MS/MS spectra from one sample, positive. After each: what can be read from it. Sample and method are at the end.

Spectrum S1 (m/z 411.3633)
81.070:0.043(C6H9+) 83.049:0.028(C5H7O+) 83.085:0.295(C6H11+) 84.089:0.018 95.088:0.018 97.065:0.127(C6H9O+) 97.103:0.039(C7H13+) 98.070:0.018 109.065:0.082(C7H9O+) 123.115:0.013(C9H15+) 139.149:0.046(C10H19+) 199.171:0.017 225.172:0.017 239.175:0.012 271.207:0.015(C19H27O+) 309.269:0.013 327.268:0.023(C23H35O+ (C6H12 lost)) 411.363:1.000(precursor)
ID: Likely formula C29H46O ([M+H]+, ion C29H47O+). (p = 0.95). Eluted at 9.0 min.
Candidates for C29H46O [M+H]+, with the chance of each: Stigmasta-4,22-dien-3-one, CCC(C=CC(C)C1CCC2C3CCC4=CC(=O)CCC4(C)C3CCC12C)C(C)C (0.49); C=C(C)C(C)(C)CCC(C)C1CCC2C3CCC4=CC(=O)CCC4(C)C3CCC12C (0.04); CCC(=CCC(C)C)C(C)C1CCC2C3CCC4=CC(=O)CCC4(C)C3CCC12C (0.04); other (0.43)

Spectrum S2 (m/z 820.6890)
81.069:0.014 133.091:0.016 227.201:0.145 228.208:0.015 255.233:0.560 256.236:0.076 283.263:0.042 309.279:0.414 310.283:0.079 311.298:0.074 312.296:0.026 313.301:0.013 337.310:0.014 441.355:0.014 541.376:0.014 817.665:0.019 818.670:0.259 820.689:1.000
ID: Unassigned. Eluted at 9.1 min.

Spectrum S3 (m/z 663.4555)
147.118:0.067 251.049:0.245 278.283:0.080 307.107:0.090 327.079:0.442 383.143:0.398(C22H24O4P+) 384.141:0.057 385.150:0.058 439.205:1.000(C26H32O4P+) 440.210:0.269 441.209:0.055 495.269:0.803(C30H40O4P+) 496.274:0.186 551.327:0.285(C34H48O4P+) 552.333:0.085 607.392:0.757(C38H56O4P+ (C4H8 lost)) 608.400:0.229 663.457:0.712(precursor)
ID: Formula C42H63O4P, ion [M+H]+. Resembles Tris(2,4-di-tert-butylphenyl)phosphate (CC(C)(C)c1ccc(OP(=O)(Oc2ccc(C(C)(C)C)cc2C(C)(C)C)Oc2ccc(C(C)(C)C)cc2C(C)(C)C)c(C(C)(C)C)c1) but not peak for peak; possibly an isomer. Class: Organic acids and derivatives > Organic phosphoric acids and derivatives. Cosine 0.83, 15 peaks. Eluted at 9.2 min.

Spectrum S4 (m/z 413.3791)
83.085:0.023(C6H11+) 97.065:0.234(C6H9O+) 107.084:0.028(C8H11+) 109.065:0.289(C7H9O+) 110.069:0.026 123.081:0.034(C8H11O+) 123.118:0.043(C9H15+) 129.073:0.019 131.087:0.020(C10H11+) 137.093:0.018 145.102:0.018(C11H13+) 159.114:0.035 163.113:0.023(C11H15O+) 175.148:0.020(C13H19+) 219.176:0.016(C15H23O+) 231.186:0.019 255.215:0.029 413.378:1.000(precursor)
ID: Best ion formula, uncertain: C29H49O+. (p = 0.82). Eluted at 9.3 min.

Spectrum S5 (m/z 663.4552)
251.048:0.206 252.053:0.042 307.113:0.058 327.078:0.495 328.086:0.122 383.143:0.649(C22H24O4P+) 384.144:0.103 439.146:0.046 439.205:0.963(C26H32O4P+) 440.206:0.189 495.266:0.729(C30H40O4P+) 496.273:0.242 551.330:0.317(C34H48O4P+) 552.338:0.154 607.393:0.988(C38H56O4P+ (C4H8 lost)) 608.399:0.295 609.403:0.095 663.457:1.000(precursor)
ID: Tris(2,4-di-tert-butylphenyl)phosphate, C42H63O4P, [M+H]+, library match (level 2). SMILES CC(C)(C)c1ccc(OP(=O)(Oc2ccc(C(C)(C)C)cc2C(C)(C)C)Oc2ccc(C(C)(C)C)cc2C(C)(C)C)c(C(C)(C)C)c1. (Organic acids and derivatives / Organic phosphoric acids and derivatives). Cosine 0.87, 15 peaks. Eluted at 9.3 min.

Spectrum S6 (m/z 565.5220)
81.069:0.183(C6H9+) 83.084:0.110(C6H11+) 95.083:0.111 97.102:0.113(C7H13+) 123.116:0.084(C9H15+) 135.118:0.107(C10H15+) 141.166:0.078 153.128:0.087(C10H17O+) 163.148:0.073(C12H19+) 241.212:0.079 247.246:0.266 265.051:0.079 265.253:1.000(C18H33O+) 266.255:0.129 283.263:0.324(C18H35O2+) 529.490:0.097 530.506:0.075 547.497:0.076
ID: Composition C36H69O4+; not identified further. Likely class: Fatty Acyls. (p = 0.94). Eluted at 9.8 min.

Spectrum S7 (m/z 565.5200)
83.085:0.221(C6H11+) 85.100:0.128(C6H13+) 97.101:0.274(C7H13+) 107.085:0.127(C8H11+) 121.101:0.150(C9H13+) 125.133:0.155(C9H17+) 127.147:0.111(C9H19+) 139.111:0.176(C9H15O+) 191.177:0.136 195.174:0.114(C13H23O+) 199.213:0.127 209.189:0.114(C14H25O+) 247.243:0.533(C18H31+) 265.253:1.000(C18H33O+) 266.258:0.314 283.267:0.379 529.494:0.253(C36H65O2+ (2 H2O lost)) 530.507:0.155
ID: Composition C36H69O4+; not identified further. (p = 0.95). Eluted at 9.9 min.

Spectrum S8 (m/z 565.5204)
81.070:0.072(C6H9+) 83.087:0.164(C6H11+) 85.101:0.070(C6H13+) 95.084:0.100 121.102:0.066(C9H13+) 129.088:0.063 135.117:0.127(C10H15+) 149.133:0.101(C11H17+) 195.179:0.091 213.185:0.061(C13H25O2+) 227.200:0.063(C14H27O2+) 247.241:0.121(C18H31+) 265.254:1.000(C18H33O+) 266.259:0.156 283.267:0.242 529.496:0.136(C36H65O2+ (2 H2O lost)) 530.495:0.076 547.519:0.074
ID: Composition C36H69O4+; not identified further. Likely class: Fatty Acyls. (p = 1.00). Eluted at 9.9 min.

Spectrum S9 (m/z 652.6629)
81.072:0.059 83.086:0.062 95.085:0.061(C7H11+) 97.102:0.051(C7H13+) 266.285:0.175(C18H36N+) 267.289:0.118 283.262:0.063 284.296:0.210(C18H38NO+) 285.297:0.115 302.307:0.083(C18H40NO2+) 311.290:0.046 368.390:0.263(C24H50NO+) 369.390:0.068 616.645:0.093 634.650:1.000(C42H84NO2+ (H2O lost)) 635.660:0.395 636.651:0.065 652.663:0.622(precursor)
ID: [M+H]+ of C42H85NO3. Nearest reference: Cer 42:0;O2; the fit is partial. Compound class: ceramide. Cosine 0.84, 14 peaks. Eluted at 10.0 min.

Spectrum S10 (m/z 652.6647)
95.083:0.070 97.100:0.067(C7H13+) 266.282:0.225 267.285:0.067 268.306:0.074 283.270:0.076 284.298:0.556(C18H38NO+) 285.298:0.082 302.309:0.151 311.297:0.064 368.389:0.254(C24H50NO+) 369.394:0.049 617.639:0.072 634.650:1.000(C42H84NO2+ (H2O lost)) 635.659:0.346 636.658:0.085 650.667:0.070 652.659:0.629(precursor)
ID: Level 3: C42H85NO3 | [M+H]+ | Cer 42:0;O2 or isomer. Belongs to ceramide. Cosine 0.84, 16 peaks. Eluted at 10.0 min.

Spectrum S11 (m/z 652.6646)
97.100:0.060(C7H13+) 109.103:0.040 123.119:0.054 240.272:0.044 264.280:0.047 266.286:0.231(C18H36N+) 283.268:0.079 284.294:0.330(C18H38NO+) 285.299:0.183 302.312:0.204 311.293:0.102 368.388:0.242(C24H50NO+) 369.398:0.086 634.651:1.000(C42H84NO2+ (H2O lost)) 635.655:0.476 636.662:0.057 650.646:0.058 652.662:0.688(precursor)
ID: [M+H]+ of C42H85NO3. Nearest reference: Cer 42:0;O2; the fit is partial. (ceramide). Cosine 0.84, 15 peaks. Eluted at 10.0 min.

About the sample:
Organism: Homo sapiens
Mass spectrometer: maXis
Study design: Stool or swab samples from American Gut Project participants were compared by dietary plant diversity: people eating more than 30 types of plants per week versus fewer than 10. Untargeted LC-MS data were processed with MZmine for feature-based molecular networking.
Sample metadata: method: maXis QTOF LC-MS
Title: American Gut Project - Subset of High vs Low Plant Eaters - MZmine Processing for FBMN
